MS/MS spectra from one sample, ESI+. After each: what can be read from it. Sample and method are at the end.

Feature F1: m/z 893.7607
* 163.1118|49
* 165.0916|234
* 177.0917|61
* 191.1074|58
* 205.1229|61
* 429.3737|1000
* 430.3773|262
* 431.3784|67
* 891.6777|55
Ion formula C58H101O6+; adduct and structure open. Elutes at 12.4 min.
Peaks:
  163.1118 C11H15O+
  165.0916 C10H13O2+
  177.0917 C11H13O2+
  191.1074 C12H15O2+
  205.1229 C13H17O2+
  429.3737 C29H49O2+

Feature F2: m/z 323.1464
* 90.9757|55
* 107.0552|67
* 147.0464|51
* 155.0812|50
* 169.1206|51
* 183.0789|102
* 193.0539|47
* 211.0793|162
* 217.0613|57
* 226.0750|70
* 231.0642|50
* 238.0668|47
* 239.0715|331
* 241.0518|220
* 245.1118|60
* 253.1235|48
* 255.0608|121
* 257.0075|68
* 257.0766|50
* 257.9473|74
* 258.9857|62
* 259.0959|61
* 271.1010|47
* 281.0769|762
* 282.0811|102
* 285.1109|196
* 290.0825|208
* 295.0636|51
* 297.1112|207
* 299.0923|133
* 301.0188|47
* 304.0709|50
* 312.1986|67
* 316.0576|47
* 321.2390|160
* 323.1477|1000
Unknown. Elutes at 8.5 min.

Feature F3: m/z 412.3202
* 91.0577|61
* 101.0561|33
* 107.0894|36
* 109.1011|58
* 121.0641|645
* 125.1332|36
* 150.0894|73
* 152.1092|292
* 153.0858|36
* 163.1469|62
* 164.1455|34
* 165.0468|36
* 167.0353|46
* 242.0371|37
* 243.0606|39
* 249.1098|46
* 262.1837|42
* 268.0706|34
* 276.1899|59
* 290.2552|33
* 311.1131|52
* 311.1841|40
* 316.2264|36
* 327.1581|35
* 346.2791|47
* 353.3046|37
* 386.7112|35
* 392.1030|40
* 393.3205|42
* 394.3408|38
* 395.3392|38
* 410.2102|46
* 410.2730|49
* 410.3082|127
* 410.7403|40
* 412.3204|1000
Ion formula C27H42NO2+; adduct and structure open. Likely class: Phenol ethers. Elutes at 9.2 min.
Peaks:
  109.1011 C8H13+
  121.0641 C8H9O+
  125.1332 C9H17+
  316.2264 C20H30NO2+
  412.3204 C27H42NO2+ precursor

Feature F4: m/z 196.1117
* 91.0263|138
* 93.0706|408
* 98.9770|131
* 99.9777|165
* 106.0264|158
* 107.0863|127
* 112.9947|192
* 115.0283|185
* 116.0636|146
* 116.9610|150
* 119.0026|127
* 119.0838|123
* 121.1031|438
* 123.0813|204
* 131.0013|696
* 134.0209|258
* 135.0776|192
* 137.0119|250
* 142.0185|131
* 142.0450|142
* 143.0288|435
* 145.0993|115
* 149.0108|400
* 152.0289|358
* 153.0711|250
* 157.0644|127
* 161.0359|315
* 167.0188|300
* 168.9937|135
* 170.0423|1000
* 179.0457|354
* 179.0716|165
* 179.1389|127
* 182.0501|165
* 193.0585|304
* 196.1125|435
Unassigned. Elutes at 8.2 min.

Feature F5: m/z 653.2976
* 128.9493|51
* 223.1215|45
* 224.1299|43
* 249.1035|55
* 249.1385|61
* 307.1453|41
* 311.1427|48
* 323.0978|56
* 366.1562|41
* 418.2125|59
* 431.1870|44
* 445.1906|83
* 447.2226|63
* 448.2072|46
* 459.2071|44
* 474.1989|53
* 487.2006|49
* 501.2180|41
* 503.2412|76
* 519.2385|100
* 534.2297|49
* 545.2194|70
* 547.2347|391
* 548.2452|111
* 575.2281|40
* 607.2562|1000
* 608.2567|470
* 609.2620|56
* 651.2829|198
Likely formula C37H40N4O7 ([M+H]+, ion C37H41N4O7+). Likely class: Tetrapyrroles and derivatives. Elutes at 9.4 min.
Peaks:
  249.1385 C17H17N2+
  307.1453 C19H19N2O2+
  311.1427 C23H19O+
  323.0978 C13H15N4O6+
  366.1562 C18H24NO7+
  418.2125 C25H28N3O3+
  445.1906 C30H25N2O2+
  447.2226 C22H31N4O6+
  459.2071 C31H27N2O2+
  487.2006 C32H27N2O3+
  501.2180 C33H29N2O3+
  534.2297 C34H32NO5+
  547.2347 C33H31N4O4+
  548.2452 C35H34NO5+
  575.2281 C34H31N4O5+
  607.2562 C35H35N4O6+

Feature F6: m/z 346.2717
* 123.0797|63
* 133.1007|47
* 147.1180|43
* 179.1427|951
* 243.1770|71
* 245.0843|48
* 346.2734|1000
Ion formula C20H37NNaO2+; adduct and structure open. Another ion of the same compound would help confirm this. Elutes at 8.2 min.
Peaks:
  123.0797 C8H11O+
  133.1007 C10H13+
  179.1427 C12H19O+
  346.2734 C20H37NNaO2+ precursor

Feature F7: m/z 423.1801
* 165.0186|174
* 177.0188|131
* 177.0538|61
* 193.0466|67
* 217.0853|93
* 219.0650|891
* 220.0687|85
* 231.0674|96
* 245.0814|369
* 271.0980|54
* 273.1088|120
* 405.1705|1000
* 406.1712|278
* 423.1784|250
Likely formula C25H26O6 ([M+H]+, ion C25H27O6+). Likely class: Flavonoids. Elutes at 7.2 min.
Chance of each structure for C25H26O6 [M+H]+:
  15% C=C(C)C(O)Cc1cc(C2CC(=O)c3c(O)cc4c(c3O2)C=CC(C)(C)O4)ccc1O (in silico)
  85% none of these
Peaks:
  165.0186 C8H5O4+
  177.0188 C9H5O4+
  177.0538 C10H9O3+
  217.0853 C13H13O3+
  219.0650 C12H11O4+
  245.0814 C14H13O4+
  405.1705 C25H25O5+
  423.1784 C25H27O6+ precursor

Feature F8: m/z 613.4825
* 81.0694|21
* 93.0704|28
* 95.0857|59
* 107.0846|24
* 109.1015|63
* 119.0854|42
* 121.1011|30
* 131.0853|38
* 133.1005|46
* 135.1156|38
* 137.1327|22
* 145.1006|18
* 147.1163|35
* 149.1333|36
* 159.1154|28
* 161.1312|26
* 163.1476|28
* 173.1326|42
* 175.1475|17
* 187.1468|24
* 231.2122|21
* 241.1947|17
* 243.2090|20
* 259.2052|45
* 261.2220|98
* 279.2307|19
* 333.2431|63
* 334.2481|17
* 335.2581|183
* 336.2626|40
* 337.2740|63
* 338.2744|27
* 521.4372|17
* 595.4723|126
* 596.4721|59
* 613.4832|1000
Ion formula C39H65O5+; adduct and structure open. Likely class: Glycerolipids. Elutes at 11.0 min.
Peaks:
  81.0694 C6H9+
  93.0704 C7H9+
  95.0857 C7H11+
  107.0846 C8H11+
  109.1015 C8H13+
  119.0854 C9H11+
  121.1011 C9H13+
  131.0853 C10H11+
  133.1005 C10H13+
  137.1327 C10H17+
  145.1006 C11H13+
  147.1163 C11H15+
  149.1333 C11H17+
  163.1476 C12H19+
  173.1326 C13H17+
  175.1475 C13H19+
  241.1947 C18H25+
  259.2052 C18H27O+
  261.2220 C18H29O+
  279.2307 C18H31O2+
  333.2431 C21H33O3+
  335.2581 C21H35O3+
  337.2740 C21H37O3+
  521.4372 C36H57O2+
  595.4723 C39H63O4+
  613.4832 C39H65O5+ precursor

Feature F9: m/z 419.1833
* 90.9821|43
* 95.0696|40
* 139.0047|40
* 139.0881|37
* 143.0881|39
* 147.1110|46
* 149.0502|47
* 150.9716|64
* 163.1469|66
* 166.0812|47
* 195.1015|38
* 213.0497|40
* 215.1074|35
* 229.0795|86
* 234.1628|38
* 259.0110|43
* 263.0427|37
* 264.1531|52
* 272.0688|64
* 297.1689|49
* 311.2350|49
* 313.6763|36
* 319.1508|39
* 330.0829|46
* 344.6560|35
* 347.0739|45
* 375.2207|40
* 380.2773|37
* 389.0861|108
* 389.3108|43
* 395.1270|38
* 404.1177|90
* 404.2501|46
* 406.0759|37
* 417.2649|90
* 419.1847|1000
Unknown. Elutes at 7.5 min.

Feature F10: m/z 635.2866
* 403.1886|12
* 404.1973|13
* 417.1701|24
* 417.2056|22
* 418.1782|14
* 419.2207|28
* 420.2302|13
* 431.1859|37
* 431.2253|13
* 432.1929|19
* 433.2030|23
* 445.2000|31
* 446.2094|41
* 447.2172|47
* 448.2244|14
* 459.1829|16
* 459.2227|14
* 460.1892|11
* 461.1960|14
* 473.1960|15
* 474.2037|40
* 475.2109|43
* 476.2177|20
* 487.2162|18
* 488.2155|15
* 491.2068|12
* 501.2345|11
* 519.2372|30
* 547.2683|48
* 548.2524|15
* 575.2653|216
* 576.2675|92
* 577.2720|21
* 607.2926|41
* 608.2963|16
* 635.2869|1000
Likely formula C37H38N4O6 ([M+H]+, ion C37H39N4O6+). Likely class: Tetrapyrroles and derivatives. Elutes at 10.4 min.
Peaks:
  404.1973 C24H26N3O3+
  419.2207 C27H31O4+
  433.2030 C28H25N4O+
  445.2000 C28H29O5+
  459.2227 C23H31N4O6+
  476.2177 C27H30N3O5+
  487.2162 C36H27N2+
  491.2068 C30H27N4O3+
  519.2372 C32H31N4O3+
  547.2683 C34H35N4O3+
  548.2524 C34H34N3O4+
  575.2653 C35H35N4O4+
  607.2926 C36H39N4O5+
  635.2869 C37H39N4O6+ precursor

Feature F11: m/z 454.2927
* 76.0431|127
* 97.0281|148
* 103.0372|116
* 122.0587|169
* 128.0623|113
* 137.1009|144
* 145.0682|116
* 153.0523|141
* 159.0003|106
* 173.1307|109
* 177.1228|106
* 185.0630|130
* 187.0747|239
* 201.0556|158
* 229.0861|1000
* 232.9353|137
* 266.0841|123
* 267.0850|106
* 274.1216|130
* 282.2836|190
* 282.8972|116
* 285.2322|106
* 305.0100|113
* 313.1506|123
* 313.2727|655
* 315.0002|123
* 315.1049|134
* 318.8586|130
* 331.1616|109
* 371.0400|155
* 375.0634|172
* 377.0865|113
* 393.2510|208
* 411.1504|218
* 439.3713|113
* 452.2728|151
Lipid: LPE 16:0 (C21H44NO7P, [M+H]+). Branching and the place of the chain on the backbone are not determined. Elutes at 7.1 min.
Peaks:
  97.0281 C5H5O2+
  187.0747 C12H11O2+
  201.0556 C8H12NO3P+•
  313.2727 C19H37O3+

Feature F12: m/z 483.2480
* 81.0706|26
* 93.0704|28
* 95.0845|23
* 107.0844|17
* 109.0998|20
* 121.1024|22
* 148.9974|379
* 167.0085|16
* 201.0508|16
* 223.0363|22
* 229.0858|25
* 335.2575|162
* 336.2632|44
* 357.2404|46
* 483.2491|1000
Likely formula C23H41O7P ([M+Na]+, ion C23H41NaO7P+). Likely class: Glycerophospholipids. Elutes at 7.5 min.
Chance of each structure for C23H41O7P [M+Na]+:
  43% CCC=CCC=CCC=CCCCCCCCC(=O)OCC(O)COP(=O)(O)OCC
  3% CCC=CCC=CCC=CCCCCCCCC(=O)OC(CO)COP(=O)(O)OCC (in silico)
  54% none of these
Peaks:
  81.0706 C6H9+
  93.0704 C7H9+
  148.9974 C2H7NaO4P+
  167.0085 C2H9NaO5P+
  229.0858 C14H13O3+
  335.2575 C21H35O3+
  483.2491 C23H41NaO7P+ precursor

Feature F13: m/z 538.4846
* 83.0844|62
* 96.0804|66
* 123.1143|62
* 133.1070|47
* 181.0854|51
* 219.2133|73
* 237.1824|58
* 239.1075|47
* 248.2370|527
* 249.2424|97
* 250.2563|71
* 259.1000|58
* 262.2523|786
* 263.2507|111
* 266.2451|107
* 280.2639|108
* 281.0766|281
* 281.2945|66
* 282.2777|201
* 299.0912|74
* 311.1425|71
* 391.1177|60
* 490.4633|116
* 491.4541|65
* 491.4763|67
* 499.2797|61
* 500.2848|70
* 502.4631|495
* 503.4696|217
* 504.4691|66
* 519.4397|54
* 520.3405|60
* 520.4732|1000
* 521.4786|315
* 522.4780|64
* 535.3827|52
Ion formula C33H64NO4+; adduct and structure open. Elutes at 12.1 min.
Peaks:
  96.0804 C6H10N+
  181.0854 C10H13O3+
  248.2370 C17H30N+
  262.2523 C18H32N+
  280.2639 C18H34NO+
  490.4633 C32H60NO2+
  502.4631 C33H60NO2+
  503.4696 C33H61NO2+•
  520.4732 C33H62NO3+

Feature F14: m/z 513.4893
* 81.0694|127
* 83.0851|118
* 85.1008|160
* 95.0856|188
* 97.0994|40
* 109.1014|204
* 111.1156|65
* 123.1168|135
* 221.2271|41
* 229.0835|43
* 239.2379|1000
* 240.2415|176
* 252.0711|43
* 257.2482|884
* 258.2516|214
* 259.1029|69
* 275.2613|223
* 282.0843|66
Ion formula C32H65O4+; adduct and structure open. Likely class: Fatty Acyls. Elutes at 10.0 min.
Peaks:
  81.0694 C6H9+
  83.0851 C6H11+
  85.1008 C6H13+
  95.0856 C7H11+
  109.1014 C8H13+
  123.1168 C9H15+
  221.2271 C16H29+
  239.2379 C16H31O+
  257.2482 C16H33O2+

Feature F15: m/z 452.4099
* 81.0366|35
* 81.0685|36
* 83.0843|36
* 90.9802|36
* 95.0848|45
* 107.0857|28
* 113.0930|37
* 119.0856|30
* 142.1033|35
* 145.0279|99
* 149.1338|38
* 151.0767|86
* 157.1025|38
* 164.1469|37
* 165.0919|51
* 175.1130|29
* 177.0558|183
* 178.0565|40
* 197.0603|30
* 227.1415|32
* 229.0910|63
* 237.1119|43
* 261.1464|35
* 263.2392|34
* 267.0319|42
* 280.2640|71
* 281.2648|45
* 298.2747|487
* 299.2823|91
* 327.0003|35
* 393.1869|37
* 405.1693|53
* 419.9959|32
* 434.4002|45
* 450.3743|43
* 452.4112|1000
Ion formula C28H54NO3+; adduct and structure open. Elutes at 8.9 min.
Peaks:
  95.0848 C7H11+
  107.0857 C8H11+
  119.0856 C9H11+
  165.0919 C10H13O2+
  280.2640 C18H34NO+
  298.2747 C18H36NO2+
  434.4002 C28H52NO2+
  452.4112 C28H54NO3+ precursor

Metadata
Organism or sample type: Citrus sinensis
Mass spectrometer: maXis 4G
Preparation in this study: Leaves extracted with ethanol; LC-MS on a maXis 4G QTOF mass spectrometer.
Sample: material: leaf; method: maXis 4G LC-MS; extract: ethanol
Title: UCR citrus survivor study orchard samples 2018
